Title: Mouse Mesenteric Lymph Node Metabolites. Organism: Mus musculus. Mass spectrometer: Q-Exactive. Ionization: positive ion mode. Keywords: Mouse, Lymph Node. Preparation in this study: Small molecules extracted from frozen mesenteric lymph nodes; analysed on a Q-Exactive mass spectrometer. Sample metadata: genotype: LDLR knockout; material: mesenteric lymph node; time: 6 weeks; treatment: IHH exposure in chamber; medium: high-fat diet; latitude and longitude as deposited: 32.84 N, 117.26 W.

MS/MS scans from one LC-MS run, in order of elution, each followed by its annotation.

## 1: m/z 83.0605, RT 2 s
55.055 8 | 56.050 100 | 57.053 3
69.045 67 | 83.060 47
C4H7N2+; most likely C4H6N2 as [M+H]+. No structure assigned. Confidence 0.92.
Annotated peaks: 56.050: C3H6N+ loss of HCN | 69.045: C3H5N2+ loss of CH2 | 83.060: C4H7N2+ precursor

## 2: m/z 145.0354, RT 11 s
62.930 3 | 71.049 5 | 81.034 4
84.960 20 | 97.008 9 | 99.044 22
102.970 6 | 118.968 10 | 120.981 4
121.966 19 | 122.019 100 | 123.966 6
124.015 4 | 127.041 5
No annotation.

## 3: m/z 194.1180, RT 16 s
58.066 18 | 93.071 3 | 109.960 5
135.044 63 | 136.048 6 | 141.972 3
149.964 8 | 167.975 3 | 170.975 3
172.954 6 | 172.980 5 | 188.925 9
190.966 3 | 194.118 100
C11H16NO2+; most likely C11H15NO2 as [M+H]+. No structure assigned. Confidence 0.93.
Ranked candidates for C11H15NO2 [M+H]+: Butyl 4-aminobenzoate, CCCCOC(=O)c1ccc(N)cc1, p=10% | CNC(C)Cc1cccc(C(=O)O)c1 (in silico), p=3% | not listed, p=87%
Annotated peaks: 58.066: C3H8N+ | 93.071: C7H9+ | 135.044: C8H7O2+ loss of C3H9N | 194.118: C11H16NO2+ precursor

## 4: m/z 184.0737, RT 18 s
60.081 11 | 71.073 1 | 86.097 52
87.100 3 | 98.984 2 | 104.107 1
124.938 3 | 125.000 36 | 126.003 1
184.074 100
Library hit: Phosphocholine; C5H15NO4P; [M]+; C[N+](C)(C)CCOP(=O)(O)O. Belongs to Organonitrogen compounds.
Annotated peaks: 60.081: C3H10N+ protonated trimethylamine | 86.097: C5H12N+ loss of H3PO4 | 98.984: H4O4P+ loss of C5H11N | 104.107: C5H14NO+ choline | 125.000: C2H6O4P+ loss of C3H9N | 184.074: C5H15NO4P+ precursor

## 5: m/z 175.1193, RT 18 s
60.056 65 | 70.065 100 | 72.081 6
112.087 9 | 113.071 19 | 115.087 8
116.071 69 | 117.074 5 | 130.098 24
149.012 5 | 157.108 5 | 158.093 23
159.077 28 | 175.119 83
Neutral formula C6H14N4O2 ([M+H]+); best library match Arginine, SMILES N=C(N)NCCCC(N)C(=O)O.
Annotated peaks: 70.065: C4H8N+ | 72.081: C4H10N+ | 112.087: C5H10N3+ loss of CH5NO2 | 113.071: C5H9N2O+ loss of CH6N2O | 115.087: C5H11N2O+ loss of CH4N2O | 116.071: C5H10NO2+ (*CCCC(N)C(=O)O) | 130.098: C5H12N3O+ loss of CH3NO | 157.108: C6H13N4O+ loss of H2O | 158.093: C6H12N3O2+ loss of NH3 | 175.119: C6H15N4O2+ precursor

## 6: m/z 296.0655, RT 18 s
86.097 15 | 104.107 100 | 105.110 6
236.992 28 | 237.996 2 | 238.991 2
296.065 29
[M+K]+ of C8H20NO6P: Glycero-3-phosphocholine, C[N+](C)(C)CCOP(=O)([O-])OCC(O)CO. Likely class: Glycerophospholipids. Confidence 0.95.
Ranked candidates for C8H20NO6P [M+K]+: Glycero-3-phosphocholine, C[N+](C)(C)CCOP(=O)([O-])OCC(O)CO, p=95% | not listed, p=5%
Annotated peaks: 86.097: C5H12N+ | 104.107: C5H14NO+ choline | 236.992: C5H11KO6P+ (*CCOP(=O)([O-])OCC(O)CO) | 296.065: C8H20KNO6P+ precursor

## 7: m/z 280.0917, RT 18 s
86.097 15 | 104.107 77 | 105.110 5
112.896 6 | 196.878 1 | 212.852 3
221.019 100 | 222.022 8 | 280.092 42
[M+Na]+ of C8H20NO6P: Glycero-3-phosphocholine, C[N+](C)(C)CCOP(=O)([O-])OCC(O)CO. Likely class: Glycerophospholipids. Confidence 0.98.
Ranked candidates for C8H20NO6P [M+Na]+: Glycero-3-phosphocholine, C[N+](C)(C)CCOP(=O)([O-])OCC(O)CO, p=98% | not listed, p=2%
Annotated peaks: 86.097: C5H12N+ | 104.107: C5H14NO+ choline | 221.019: C5H11NaO6P+ (*CCOP(=O)([O-])OCC(O)CO) | 280.092: C8H20NNaO6P+ precursor

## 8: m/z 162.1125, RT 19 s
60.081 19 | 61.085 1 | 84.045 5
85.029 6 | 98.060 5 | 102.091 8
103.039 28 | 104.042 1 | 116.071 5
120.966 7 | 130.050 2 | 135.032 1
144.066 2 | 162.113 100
Composition C7H16NO3+; not identified further. Confidence 1.00.
Annotated peaks: 60.081: C3H10N+ | 84.045: C4H6NO+ loss of C3H10O2 | 85.029: C4H5O2+ loss of C3H11NO | 98.060: C5H8NO+ loss of C2H8O2 | 102.091: C5H12NO+ loss of C2H4O2 | 103.039: C4H7O3+ loss of C3H9N | 116.071: C5H10NO2+ loss of C2H6O | 162.113: C7H16NO3+ precursor

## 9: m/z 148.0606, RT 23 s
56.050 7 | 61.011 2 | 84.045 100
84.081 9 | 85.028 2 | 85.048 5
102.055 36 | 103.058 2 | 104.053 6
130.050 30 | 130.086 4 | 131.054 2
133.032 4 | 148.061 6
Level 2: glutamic acid | C5H9NO4 | [M+H]+ | C(N)(CCC(=O)O)C(=O)O.
Annotated peaks: 56.050: C3H6N+ loss of C2H4O4 | 84.045: C4H6NO+ loss of CH2O2 + H2O | 85.028: C4H5O2+ loss of CH5NO2 | 102.055: C4H8NO2+ loss of CH2O2 | 130.050: C5H8NO3+ loss of H2O | 148.061: C5H10NO4+ precursor

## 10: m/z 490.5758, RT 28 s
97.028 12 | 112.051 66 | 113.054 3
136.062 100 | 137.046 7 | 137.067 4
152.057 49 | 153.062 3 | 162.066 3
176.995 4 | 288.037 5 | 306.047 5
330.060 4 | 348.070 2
No confident match or formula.

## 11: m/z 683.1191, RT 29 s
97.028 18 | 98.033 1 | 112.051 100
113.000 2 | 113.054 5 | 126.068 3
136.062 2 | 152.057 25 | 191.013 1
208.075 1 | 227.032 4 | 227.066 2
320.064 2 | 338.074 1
No annotation.

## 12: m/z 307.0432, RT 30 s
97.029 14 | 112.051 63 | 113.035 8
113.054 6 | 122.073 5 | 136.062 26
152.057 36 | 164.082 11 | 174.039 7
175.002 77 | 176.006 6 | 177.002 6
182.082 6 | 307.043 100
No annotation.

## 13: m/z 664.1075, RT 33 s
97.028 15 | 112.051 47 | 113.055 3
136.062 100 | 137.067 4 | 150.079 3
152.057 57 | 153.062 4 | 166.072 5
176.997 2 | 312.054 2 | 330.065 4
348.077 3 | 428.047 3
No annotation.

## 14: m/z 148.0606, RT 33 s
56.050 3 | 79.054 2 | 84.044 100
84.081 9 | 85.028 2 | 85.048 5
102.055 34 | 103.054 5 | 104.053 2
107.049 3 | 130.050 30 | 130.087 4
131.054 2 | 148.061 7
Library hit: glutamic acid; C5H9NO4; [M+H]+; NC(CCC(=O)O)C(=O)O.
Annotated peaks: 56.050: C3H6N+ loss of C2H4O4 | 84.044: C4H6NO+ loss of CH2O2 + H2O | 85.028: C4H5O2+ loss of CH5NO2 | 102.055: C4H8NO2+ loss of CH2O2 | 130.050: C5H8NO3+ loss of H2O | 148.061: C5H10NO4+ precursor

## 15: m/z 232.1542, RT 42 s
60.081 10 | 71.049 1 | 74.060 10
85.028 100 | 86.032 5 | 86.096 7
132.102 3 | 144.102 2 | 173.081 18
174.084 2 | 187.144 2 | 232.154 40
C11H21NO4, seen as [M+H]+: CAR 4:0.
Annotated peaks: 60.081: C3H10N+ | 71.049: C4H7O+ | 85.028: C4H5O2+ | 144.102: C7H14NO2+ loss of C4H8O2 | 173.081: C8H13O4+ loss of C3H9N | 232.154: C11H22NO4+ precursor

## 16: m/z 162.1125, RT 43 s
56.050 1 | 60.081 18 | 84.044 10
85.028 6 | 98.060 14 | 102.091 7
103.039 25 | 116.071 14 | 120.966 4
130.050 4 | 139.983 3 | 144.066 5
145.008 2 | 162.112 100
Composition C7H16NO3+; not identified further. Confidence 1.00.
Annotated peaks: 56.050: C3H6N+ | 60.081: C3H10N+ | 84.044: C4H6NO+ loss of C3H10O2 | 85.028: C4H5O2+ loss of C3H11NO | 98.060: C5H8NO+ loss of C2H8O2 | 102.091: C5H12NO+ loss of C2H4O2 | 103.039: C4H7O3+ loss of C3H9N | 116.071: C5H10NO2+ loss of C2H6O | 162.112: C7H16NO3+ precursor

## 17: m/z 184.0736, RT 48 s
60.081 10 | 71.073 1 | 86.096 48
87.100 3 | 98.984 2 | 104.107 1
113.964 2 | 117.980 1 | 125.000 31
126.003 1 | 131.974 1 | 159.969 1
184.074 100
Putatively Phosphocholine (C5H15NO4P, [M]+): C[N+](C)(C)CCOP(=O)(O)O.
Annotated peaks: 60.081: C3H10N+ protonated trimethylamine | 86.096: C5H12N+ loss of H3PO4 | 98.984: H4O4P+ loss of C5H11N | 104.107: C5H14NO+ choline | 125.000: C2H6O4P+ loss of C3H9N | 184.074: C5H15NO4P+ precursor

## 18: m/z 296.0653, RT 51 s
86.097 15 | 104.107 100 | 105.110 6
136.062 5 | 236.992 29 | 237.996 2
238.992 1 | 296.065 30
[M+K]+ of C8H20NO6P: Glycero-3-phosphocholine, C[N+](C)(C)CCOP(=O)([O-])OCC(O)CO. Likely class: Glycerophospholipids. Confidence 0.95.
Ranked candidates for C8H20NO6P [M+K]+: Glycero-3-phosphocholine, C[N+](C)(C)CCOP(=O)([O-])OCC(O)CO, p=95% | not listed, p=5%
Annotated peaks: 86.097: C5H12N+ | 104.107: C5H14NO+ choline | 236.992: C5H11KO6P+ (*CCOP(=O)([O-])OCC(O)CO) | 296.065: C8H20KNO6P+ precursor

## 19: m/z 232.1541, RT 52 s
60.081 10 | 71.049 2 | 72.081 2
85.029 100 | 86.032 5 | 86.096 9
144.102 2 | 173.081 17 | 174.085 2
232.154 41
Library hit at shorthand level: CAR 4:0 | C11H21NO4 | [M+H]+. Class: acylcarnitine.
Annotated peaks: 60.081: C3H10N+ | 71.049: C4H7O+ | 85.029: C4H5O2+ | 144.102: C7H14NO2+ loss of C4H8O2 | 173.081: C8H13O4+ loss of C3H9N | 232.154: C11H22NO4+ precursor

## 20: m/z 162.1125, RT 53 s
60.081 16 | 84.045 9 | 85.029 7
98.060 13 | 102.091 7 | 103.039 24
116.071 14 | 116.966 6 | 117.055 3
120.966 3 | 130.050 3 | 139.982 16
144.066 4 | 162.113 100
Composition C7H16NO3+; not identified further. Confidence 1.00.
Annotated peaks: 60.081: C3H10N+ | 84.045: C4H6NO+ loss of C3H10O2 | 85.029: C4H5O2+ loss of C3H11NO | 98.060: C5H8NO+ loss of C2H8O2 | 102.091: C5H12NO+ loss of C2H4O2 | 103.039: C4H7O3+ loss of C3H9N | 116.071: C5H10NO2+ loss of C2H6O | 117.055: C5H9O3+ loss of C2H7N | 162.113: C7H16NO3+ precursor

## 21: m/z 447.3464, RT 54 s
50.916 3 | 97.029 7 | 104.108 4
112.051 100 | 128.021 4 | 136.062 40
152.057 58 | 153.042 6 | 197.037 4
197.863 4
Unknown.

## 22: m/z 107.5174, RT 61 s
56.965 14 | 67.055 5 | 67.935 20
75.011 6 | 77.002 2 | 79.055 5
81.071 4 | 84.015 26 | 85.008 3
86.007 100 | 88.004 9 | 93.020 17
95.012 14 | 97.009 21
No annotation.

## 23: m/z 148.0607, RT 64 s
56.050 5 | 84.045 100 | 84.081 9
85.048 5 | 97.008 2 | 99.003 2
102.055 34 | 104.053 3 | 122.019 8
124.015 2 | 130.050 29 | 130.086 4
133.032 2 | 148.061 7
Putatively glutamic acid (C5H9NO4, [M+H]+): NC(CCC(=O)O)C(=O)O A positional isomer or stereoisomer could give the same spectrum. Compound class: Organic acids and derivatives / Carboxylic acids and derivatives.
Annotated peaks: 56.050: C3H6N+ loss of C2H4O4 | 84.045: C4H6NO+ loss of CH2O2 + H2O | 102.055: C4H8NO2+ loss of CH2O2 | 130.050: C5H8NO3+ loss of H2O | 148.061: C5H10NO4+ precursor

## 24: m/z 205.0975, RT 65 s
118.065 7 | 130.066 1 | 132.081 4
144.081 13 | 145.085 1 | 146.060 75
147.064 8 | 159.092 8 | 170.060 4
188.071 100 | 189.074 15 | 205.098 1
[M+H]+ of Tryptophan (C11H12N2O2); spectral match. NC(Cc1c[nH]c2ccccc12)C(=O)O The isomer O=C(O)CNCc1c[nH]c2ccccc12 fits about as well.
Annotated peaks: 118.065: C8H8N+ loss of C3H5NO2 | 130.066: C9H8N+ loss of C2H5NO2 | 132.081: C9H10N+ loss of C2H3NO2 | 144.081: C10H10N+ loss of CH3NO2 | 146.060: C9H8NO+ loss of C2H5NO | 159.092: C10H11N2+ loss of CH2O2 | 170.060: C11H8NO+ loss of H2O + NH3 | 188.071: C11H10NO2+ loss of NH3 | 205.098: C11H13N2O2+ precursor

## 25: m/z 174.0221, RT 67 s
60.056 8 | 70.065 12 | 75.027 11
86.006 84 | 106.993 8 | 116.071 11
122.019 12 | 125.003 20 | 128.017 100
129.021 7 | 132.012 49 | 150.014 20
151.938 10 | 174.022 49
C6H8NO3S+; most likely C6H7NO3S as [M+H]+. No structure assigned. Confidence 0.91.
Ranked candidates for C6H7NO3S [M+H]+: CC(=O)C1=NC(C(=O)O)CS1 (in silico), p=17% | 7-oxo-4-thia-1-azabicyclo[3.2.0]heptane-2-carboxylic acid, O=C(O)C1CSC2CC(=O)N21, p=11% | 7-oxo-4-thia-1-azabicyclo[3.2.0]heptane-3-carboxylic acid, O=C(O)C1CN2C(=O)CC2S1, p=4% | not listed, p=68%
Annotated peaks: 70.065: C4H8N+ | 75.027: C3H7S+ loss of C3HNO3 | 86.006: C3H4NS+ loss of C3H4O3 | 128.017: C5H6NOS+ loss of CH2O2 | 132.012: C4H6NO2S+ loss of C2H2O | 174.022: C6H8NO3S+ precursor

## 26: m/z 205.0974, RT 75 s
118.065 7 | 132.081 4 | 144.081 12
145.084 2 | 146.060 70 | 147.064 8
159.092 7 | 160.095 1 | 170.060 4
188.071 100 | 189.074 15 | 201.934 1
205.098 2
[M+H]+, C11H12N2O2, NC(Cc1c[nH]c2ccccc12)C(=O)O, Tryptophan [level 2] Ambiguous: O=C(O)CNCc1c[nH]c2ccccc12 fits too.
Annotated peaks: 118.065: C8H8N+ loss of C3H5NO2 | 132.081: C9H10N+ loss of C2H3NO2 | 144.081: C10H10N+ loss of CH3NO2 | 146.060: C9H8NO+ loss of C2H5NO | 159.092: C10H11N2+ loss of CH2O2 | 170.060: C11H8NO+ loss of H2O + NH3 | 188.071: C11H10NO2+ loss of NH3 | 205.098: C11H13N2O2+ precursor

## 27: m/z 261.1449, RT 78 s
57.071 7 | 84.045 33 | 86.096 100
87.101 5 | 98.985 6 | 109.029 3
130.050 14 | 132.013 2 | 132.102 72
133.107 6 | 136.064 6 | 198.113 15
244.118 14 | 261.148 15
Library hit: gamma-Glutamylleucine; C11H20N2O5; [M+H]+; C(CC(O)=NC(CC(C)C)C(=O)O)C(N)C(=O)O. Isomers are not excluded.
Annotated peaks: 84.045: C4H6NO+ | 86.096: C5H12N+ | 130.050: C5H8NO3+ | 132.102: C6H14NO2+ | 198.113: C10H16NO3+ loss of CH5NO2 | 244.118: C11H18NO5+ loss of NH3

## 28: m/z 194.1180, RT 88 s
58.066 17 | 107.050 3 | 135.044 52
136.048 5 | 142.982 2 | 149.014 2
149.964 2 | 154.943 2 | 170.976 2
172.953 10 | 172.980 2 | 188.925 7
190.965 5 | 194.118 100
Composition C11H16NO2+; not identified further. Confidence 0.99.
Ranked candidates for C11H16NO2 [M]+: (4-carboxyphenyl)methyl-trimethylazanium, C[N+](C)(C)Cc1ccc(C(=O)O)cc1, p=15% | C[N+](C)(C)CC(=O)c1ccc(O)cc1 (in silico), p=7% | not listed, p=78%
Annotated peaks: 58.066: C3H8N+ | 107.050: C7H7O+ loss of C4H9NO | 135.044: C8H7O2+ loss of C3H9N | 194.118: C11H16NO2+ precursor

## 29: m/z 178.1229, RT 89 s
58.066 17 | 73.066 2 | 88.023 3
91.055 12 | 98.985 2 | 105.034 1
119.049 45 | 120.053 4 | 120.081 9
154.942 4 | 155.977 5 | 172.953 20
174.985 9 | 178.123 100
Composition C11H16NO+; not identified further. Confidence 0.99.
Ranked candidates for C11H16NO [M]+: (2-formylphenyl)methyl-trimethylazanium, C[N+](C)(C)Cc1ccccc1C=O, p=28% | (3-formylphenyl)methyl-trimethylazanium, C[N+](C)(C)Cc1cccc(C=O)c1, p=22% | trimethyl(phenacyl)azanium, C[N+](C)(C)CC(=O)c1ccccc1, p=10% | not listed, p=40%
Annotated peaks: 58.066: C3H8N+ | 73.066: C4H9O+ | 91.055: C7H7+ loss of C4H9NO | 119.049: C8H7O+ loss of C3H9N | 120.081: C8H10N+ loss of C3H6O | 178.123: C11H16NO+ precursor

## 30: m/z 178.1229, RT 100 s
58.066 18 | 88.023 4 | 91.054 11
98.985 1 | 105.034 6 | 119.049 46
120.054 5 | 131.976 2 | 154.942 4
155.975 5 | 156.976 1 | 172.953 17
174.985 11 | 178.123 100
Composition C11H16NO+; not identified further. Likely class: Benzene and substituted derivatives. Confidence 0.99.
Ranked candidates for C11H16NO [M]+: (2-formylphenyl)methyl-trimethylazanium, C[N+](C)(C)Cc1ccccc1C=O, p=28% | (3-formylphenyl)methyl-trimethylazanium, C[N+](C)(C)Cc1cccc(C=O)c1, p=22% | trimethyl(phenacyl)azanium, C[N+](C)(C)CC(=O)c1ccccc1, p=10% | not listed, p=40%
Annotated peaks: 58.066: C3H8N+ | 91.054: C7H7+ loss of C4H9NO | 105.034: C7H5O+ loss of C4H11N | 119.049: C8H7O+ loss of C3H9N | 178.123: C11H16NO+ precursor

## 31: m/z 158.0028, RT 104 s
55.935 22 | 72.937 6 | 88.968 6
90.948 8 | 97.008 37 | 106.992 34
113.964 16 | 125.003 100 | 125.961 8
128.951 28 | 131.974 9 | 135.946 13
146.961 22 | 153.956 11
No confident match or formula.

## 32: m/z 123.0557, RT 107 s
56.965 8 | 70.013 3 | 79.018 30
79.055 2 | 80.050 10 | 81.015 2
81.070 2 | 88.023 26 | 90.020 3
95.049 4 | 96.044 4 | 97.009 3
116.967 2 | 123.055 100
C6H7N2O+; most likely C6H6N2O as [M+H]+. No structure assigned. Likely class: Pyridines and derivatives. Confidence 0.95.
Ranked candidates for C6H6N2O [M+H]+: Nicotinamide, NC(=O)c1cccnc1, p=41% | not listed, p=59%
Annotated peaks: 79.018: C5H3O+ loss of CH4N2 | 80.050: C5H6N+ loss of HNCO | 96.044: C5H6NO+ loss of HCN | 123.055: C6H7N2O+ precursor

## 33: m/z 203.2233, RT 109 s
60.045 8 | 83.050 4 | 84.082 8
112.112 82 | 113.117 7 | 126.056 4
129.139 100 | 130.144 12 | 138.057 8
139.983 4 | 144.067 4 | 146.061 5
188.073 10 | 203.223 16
Spermine, NCCCNCCCCNCCCN or a close isomer (C10H26N4, [M+H]+). Confidence 0.91.
Ranked candidates for C10H26N4 [M+H]+: Spermine, NCCCNCCCCNCCCN, p=45% | not listed, p=55%
Annotated peaks: 84.082: C5H10N+ | 129.139: C7H17N2+ loss of C3H10N2 | 203.223: C10H27N4+ precursor
